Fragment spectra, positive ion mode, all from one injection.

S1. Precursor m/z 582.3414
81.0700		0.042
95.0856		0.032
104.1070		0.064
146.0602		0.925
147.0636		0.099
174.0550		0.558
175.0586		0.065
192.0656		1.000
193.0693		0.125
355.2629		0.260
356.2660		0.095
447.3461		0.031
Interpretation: Likely formula C34H47NO7 ([M+H]+, ion C34H48NO7+). Confidence 0.96. RT = 306 s.
Structure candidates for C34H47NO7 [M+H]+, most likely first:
- CC(CCC(=O)O)C1CCC2C3C(O)CC4CC(OC(=O)CC5C(=O)Nc6ccccc65)CCC4(C)C3CC(O)C12C (in silico) (0.17)
- other (0.83)
Fragment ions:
- 81.0700: C6H9+
- 104.1070: C5H14NO+
- 146.0602: C9H8NO+
- 174.0550: C10H8NO2+
- 192.0656: C10H10NO3+
- 355.2629: C24H35O2+

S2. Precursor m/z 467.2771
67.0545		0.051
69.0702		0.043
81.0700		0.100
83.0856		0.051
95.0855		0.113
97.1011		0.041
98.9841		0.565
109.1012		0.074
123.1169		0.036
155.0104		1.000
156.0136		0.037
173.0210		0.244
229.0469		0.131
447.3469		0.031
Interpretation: Likely formula C22H43O8P ([M+H]+, ion C22H44O8P+). Class: Glycerophospholipids. Confidence 0.93. RT = 321 s.
Fragment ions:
- 67.0545: C5H7+
- 69.0702: C5H9+
- 81.0700: C6H9+
- 83.0856: C6H11+
- 95.0855: C7H11+
- 97.1011: C7H13+
- 98.9841: H4O4P+
- 109.1012: C8H13+
- 155.0104: C3H8O5P+
- 173.0210: C3H10O6P+
- 229.0469: C6H14O7P+

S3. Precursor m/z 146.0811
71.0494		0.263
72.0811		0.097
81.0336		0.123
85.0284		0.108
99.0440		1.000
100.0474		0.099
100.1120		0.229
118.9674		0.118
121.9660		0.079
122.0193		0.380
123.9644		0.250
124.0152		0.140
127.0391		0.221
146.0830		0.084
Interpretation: The ion is C6H12NO3+. Confidence 0.93. RT = 528 s.
Fragment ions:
- 71.0494: C4H7O+ (C2H5NO2 lost)
- 72.0811: C4H10N+ (C2H2O3 lost)
- 81.0336: C5H5O+ (CH7NO2 lost)
- 85.0284: C4H5O2+ (C2H7NO lost)
- 99.0440: C5H7O2+ (CH5NO lost)
- 146.0830: C6H12NO3+ precursor

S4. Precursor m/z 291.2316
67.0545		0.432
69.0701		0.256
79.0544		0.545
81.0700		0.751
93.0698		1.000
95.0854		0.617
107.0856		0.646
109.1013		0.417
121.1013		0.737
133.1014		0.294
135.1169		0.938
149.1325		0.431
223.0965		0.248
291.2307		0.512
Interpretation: The ion is C19H31O2+. Confidence 1.00. RT = 328 s.
Fragment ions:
- 67.0545: C5H7+
- 69.0701: C5H9+
- 79.0544: C6H7+
- 81.0700: C6H9+
- 93.0698: C7H9+
- 95.0854: C7H11+
- 107.0856: C8H11+
- 109.1013: C8H13+
- 121.1013: C9H13+
- 133.1014: C10H13+
- 135.1169: C10H15+
- 149.1325: C11H17+
- 291.2307: C19H31O2+ precursor

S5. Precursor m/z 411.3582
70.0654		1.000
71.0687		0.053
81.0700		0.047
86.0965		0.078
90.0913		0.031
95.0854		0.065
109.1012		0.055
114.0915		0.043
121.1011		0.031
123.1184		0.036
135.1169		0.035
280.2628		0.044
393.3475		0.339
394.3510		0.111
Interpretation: Best formula C24H46N2O3 as [M+H]+; not identified further. RT = 335 s.
Fragment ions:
- 70.0654: C4H8N+
- 81.0700: C6H9+
- 86.0965: C5H12N+
- 95.0854: C7H11+
- 109.1012: C8H13+
- 114.0915: C6H12NO+
- 280.2628: C18H34NO+
- 393.3475: C24H45N2O2+ (H2O lost)

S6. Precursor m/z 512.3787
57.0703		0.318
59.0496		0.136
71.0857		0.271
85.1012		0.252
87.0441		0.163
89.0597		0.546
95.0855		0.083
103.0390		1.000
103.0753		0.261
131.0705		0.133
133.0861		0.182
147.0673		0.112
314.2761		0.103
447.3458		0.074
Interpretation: Likely formula C25H50O9 ([M+NH4]+, ion C25H54NO9+). Confidence 0.95. RT = 324 s.
Structure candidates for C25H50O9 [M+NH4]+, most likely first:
- CCCCCCCCCCCOCCOCCOCCOCCOCCOCCOCC(=O)O (0.46)
- CCCCCCCCCCOCCOCCOCCOCCOCCOCCOCC(=O)OC (0.03)
- other (0.51)
Fragment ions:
- 57.0703: C4H9+
- 59.0496: C3H7O+
- 71.0857: C5H11+
- 85.1012: C6H13+
- 87.0441: C4H7O2+
- 89.0597: C4H9O2+
- 95.0855: C7H11+
- 103.0390: C4H7O3+
- 103.0753: C5H11O2+
- 131.0705: C6H11O3+
- 133.0861: C6H13O3+

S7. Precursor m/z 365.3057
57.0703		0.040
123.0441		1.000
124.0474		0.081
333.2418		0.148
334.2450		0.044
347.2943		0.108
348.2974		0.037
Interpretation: Likely formula C23H40O3 ([M+H]+, ion C23H41O3+). Confidence 0.98. RT = 331 s.
Fragment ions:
- 123.0441: C7H7O2+
- 347.2943: C23H39O2+ (H2O lost)

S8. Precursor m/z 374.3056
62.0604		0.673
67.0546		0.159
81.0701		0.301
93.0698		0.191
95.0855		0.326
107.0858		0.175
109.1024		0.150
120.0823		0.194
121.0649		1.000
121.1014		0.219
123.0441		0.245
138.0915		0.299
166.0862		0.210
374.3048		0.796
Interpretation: N-acylethanolamine; NAE 22:5; C24H39NO2; [M+H]+. RT = 337 s.
Fragment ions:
- 62.0604: C2H8NO+
- 67.0546: C5H7+
- 81.0701: C6H9+
- 93.0698: C7H9+
- 95.0855: C7H11+
- 107.0858: C8H11+
- 109.1024: C8H13+
- 121.0649: C8H9O+
- 121.1014: C9H13+
- 123.0441: C7H7O2+
- 138.0915: C8H12NO+
- 166.0862: C9H12NO2+
- 374.3048: C24H40NO2+ precursor

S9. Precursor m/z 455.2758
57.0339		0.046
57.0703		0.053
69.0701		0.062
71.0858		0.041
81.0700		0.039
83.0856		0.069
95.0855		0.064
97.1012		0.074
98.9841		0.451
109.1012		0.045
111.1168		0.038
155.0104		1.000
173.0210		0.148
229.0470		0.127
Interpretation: Likely formula C21H43O8P ([M+H]+, ion C21H44O8P+). Class: Glycerophospholipids. Confidence 0.95. RT = 323 s.
Fragment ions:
- 57.0339: C3H5O+
- 57.0703: C4H9+
- 69.0701: C5H9+
- 71.0858: C5H11+
- 83.0856: C6H11+
- 95.0855: C7H11+
- 97.1012: C7H13+
- 98.9841: H4O4P+
- 109.1012: C8H13+
- 155.0104: C3H8O5P+
- 173.0210: C3H10O6P+
- 229.0470: C6H14O7P+

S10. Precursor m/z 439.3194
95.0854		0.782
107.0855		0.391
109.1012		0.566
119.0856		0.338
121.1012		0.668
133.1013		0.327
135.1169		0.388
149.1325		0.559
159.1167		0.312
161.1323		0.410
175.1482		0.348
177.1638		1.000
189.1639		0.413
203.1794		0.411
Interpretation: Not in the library, but it fragments like 3-Hydroxy-11-ursen-28,13-olide (CC1CCC23CCC4(C)C5(C)CCC6C(C)(C)C(O)CCC6(C)C5C=CC4(OC2=O)C3C1C) offset by -16.0313 = -CH4. That gives C29H42O3 ([M+H]+). The link is tentative. RT = 332 s.
Fragment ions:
- 95.0854: C7H11+
- 107.0855: C8H11+
- 109.1012: C8H13+
- 119.0856: C9H11+
- 121.1012: C9H13+
- 133.1013: C10H13+
- 135.1169: C10H15+
- 149.1325: C11H17+
- 159.1167: C12H15+
- 161.1323: C12H17+
- 175.1482: C13H19+
- 177.1638: C13H21+
- 189.1639: C14H21+
- 203.1794: C15H23+

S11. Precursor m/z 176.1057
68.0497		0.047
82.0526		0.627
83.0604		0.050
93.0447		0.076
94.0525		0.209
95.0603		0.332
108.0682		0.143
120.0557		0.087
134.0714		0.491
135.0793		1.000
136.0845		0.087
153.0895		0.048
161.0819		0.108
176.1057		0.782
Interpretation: Unknown. RT = 449 s

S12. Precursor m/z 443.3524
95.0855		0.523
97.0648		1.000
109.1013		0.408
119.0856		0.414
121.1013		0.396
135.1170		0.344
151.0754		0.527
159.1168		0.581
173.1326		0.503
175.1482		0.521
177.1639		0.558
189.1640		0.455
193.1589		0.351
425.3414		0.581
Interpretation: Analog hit: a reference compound | C=C(C)C1CCC2(C(=O)O)CCC3(C)C(CCC4C5(C)CCC(=O)C(C)(C)C5C(O)CC43C)C12 | [M+H]+ | delta -27.9949 | -CO. So [M+H]+ of C29H46O3. Treat the relationship as a lead only. RT = 327 s.
Fragment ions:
- 95.0855: C7H11+
- 109.1013: C8H13+
- 119.0856: C9H11+
- 121.1013: C9H13+
- 135.1170: C10H15+
- 159.1168: C12H15+
- 173.1326: C13H17+
- 175.1482: C13H19+
- 177.1639: C13H21+
- 189.1640: C14H21+
- 193.1589: C13H21O+
- 425.3414: C29H45O2+ (H2O lost)

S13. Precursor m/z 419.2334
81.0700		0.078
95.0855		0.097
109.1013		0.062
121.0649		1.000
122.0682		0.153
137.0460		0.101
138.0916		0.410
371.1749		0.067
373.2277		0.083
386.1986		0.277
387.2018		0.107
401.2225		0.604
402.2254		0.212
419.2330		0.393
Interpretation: Formula C26H30N2O3 ([M+H]+), rings plus double bonds: 13. No structure assigned. RT = 315 s.
Fragment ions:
- 81.0700: C6H9+
- 95.0855: C7H11+
- 109.1013: C8H13+
- 121.0649: C8H9O+
- 138.0916: C8H12NO+
- 371.1749: C24H23N2O2+ (C2H8O lost)
- 373.2277: C25H29N2O+ (CH2O2 lost)
- 401.2225: C26H29N2O2+ (H2O lost)
- 419.2330: C26H31N2O3+ precursor

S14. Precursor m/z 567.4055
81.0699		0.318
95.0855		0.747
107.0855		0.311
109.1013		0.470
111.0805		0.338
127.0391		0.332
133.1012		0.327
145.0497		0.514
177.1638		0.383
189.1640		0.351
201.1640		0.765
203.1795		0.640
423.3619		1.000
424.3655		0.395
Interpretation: The ion is C36H55O5+. Confidence 0.97. RT = 342 s.
Fragment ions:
- 81.0699: C6H9+
- 95.0855: C7H11+
- 107.0855: C8H11+
- 109.1013: C8H13+
- 111.0805: C7H11O+
- 127.0391: C6H7O3+
- 133.1012: C10H13+
- 145.0497: C6H9O4+
- 177.1638: C13H21+
- 189.1640: C14H21+
- 201.1640: C15H21+
- 203.1795: C15H23+
- 423.3619: C30H47O+

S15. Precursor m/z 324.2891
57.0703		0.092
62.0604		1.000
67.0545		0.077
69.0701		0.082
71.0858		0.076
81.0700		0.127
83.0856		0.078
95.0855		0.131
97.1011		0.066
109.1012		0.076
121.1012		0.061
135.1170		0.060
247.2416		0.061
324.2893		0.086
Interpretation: Lipid NAE 18:2 (C20H37NO2, [M+H]+); chains and positions are not fixed. Confidence 0.95. RT = 329 s.
Fragment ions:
- 57.0703: C4H9+
- 62.0604: C2H8NO+
- 67.0545: C5H7+
- 69.0701: C5H9+
- 71.0858: C5H11+
- 81.0700: C6H9+
- 83.0856: C6H11+
- 95.0855: C7H11+
- 97.1011: C7H13+
- 109.1012: C8H13+
- 121.1012: C9H13+
- 135.1170: C10H15+
- 247.2416: C18H31+ (C2H7NO2 lost)
- 324.2893: C20H38NO2+ precursor

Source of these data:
Organism or sample type: Mus musculus
MS platform: Q-Exactive
Preparation in this study: Fecal pellets extracted with 50/50 water/methanol; LC-MS/MS on a Q-Exactive.
Material: feces
Time: collection 1
Treatment: room air control
Extract: 50/50 water/methanol
Genotype: LDLR knockout
Latitude and longitude as deposited: 32.84 N, 117.26 W
Cage: 11
Setting: On counter
Dose: 4 weeks
Medium: high-fat diet
Title: Mouse Fecal Metabolites
